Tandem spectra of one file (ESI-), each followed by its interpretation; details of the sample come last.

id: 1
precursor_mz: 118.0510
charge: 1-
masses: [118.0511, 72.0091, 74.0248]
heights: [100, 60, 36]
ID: threonine, CC(O)C(N)C(=O)O; C4H9NO3, [M-H]-. No standard was run. Class: Carboxylic acids and derivatives.
Assigned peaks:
118.0511 C4H8NO3- precursor
74.0248 C2H4NO2- glycinate
72.0091 C2H2NO2-
Chance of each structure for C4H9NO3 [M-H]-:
0.93 threonine, CC(O)C(N)C(=O)O
0.07 none of these

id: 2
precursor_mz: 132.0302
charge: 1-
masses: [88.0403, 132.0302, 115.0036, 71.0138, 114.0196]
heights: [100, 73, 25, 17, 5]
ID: Aspartic acid, NC(CC(=O)O)C(=O)O; C4H7NO4, [M-H]-. No standard was run. Class: Carboxylic acids and derivatives.
Assigned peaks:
132.0302 C4H6NO4- precursor
115.0036 C4H3O4-
114.0196 C4H4NO3-
88.0403 C3H6NO2-
71.0138 C3H3O2-
Chance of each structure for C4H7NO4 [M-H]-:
0.97 Aspartic acid, NC(CC(=O)O)C(=O)O
0.03 none of these

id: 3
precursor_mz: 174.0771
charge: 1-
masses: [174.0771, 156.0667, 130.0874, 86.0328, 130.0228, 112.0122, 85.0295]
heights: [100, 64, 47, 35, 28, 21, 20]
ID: Likely formula C7H13NO4 ([M-H]-, ion C7H12NO4-). Class: Carboxylic acids and derivatives.
Assigned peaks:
174.0771 C7H12NO4- precursor
156.0667 C7H10NO3-
130.0874 C6H12NO2-
85.0295 C4H5O2-
Chance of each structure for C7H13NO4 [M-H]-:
0.10 2-(dimethylamino)pentanedioic acid, CN(C)C(CCC(=O)O)C(=O)O
0.06 2-(ethylamino)pentanedioic acid, CCNC(CCC(=O)O)C(=O)O
0.05 2-aminoheptanedioic acid, NC(CCCCC(=O)O)C(=O)O
0.79 none of these

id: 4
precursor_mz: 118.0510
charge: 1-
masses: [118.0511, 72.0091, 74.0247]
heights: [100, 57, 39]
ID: threonine, CC(O)C(N)C(=O)O; C4H9NO3, [M-H]-. No standard was run. Class: Carboxylic acids and derivatives.
Assigned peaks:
118.0511 C4H8NO3- precursor
74.0247 C2H4NO2- glycinate
72.0091 C2H2NO2-
Chance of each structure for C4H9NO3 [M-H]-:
0.93 threonine, CC(O)C(N)C(=O)O
0.07 none of these

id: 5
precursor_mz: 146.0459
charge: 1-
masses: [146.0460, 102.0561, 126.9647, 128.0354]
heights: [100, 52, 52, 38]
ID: Likely formula C5H9NO4 ([M-H]-, ion C5H8NO4-).
Assigned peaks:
146.0460 C5H8NO4- precursor
128.0354 C5H6NO3-
102.0561 C4H8NO2-
Chance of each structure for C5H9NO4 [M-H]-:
0.38 glutamic acid, NC(CCC(=O)O)C(=O)O
0.10 threo-beta-Methylaspartic acid, CC(C(=O)O)C(N)C(=O)O
0.06 3-Aminopentanedioic acid, NC(CC(=O)O)CC(=O)O
0.46 none of these
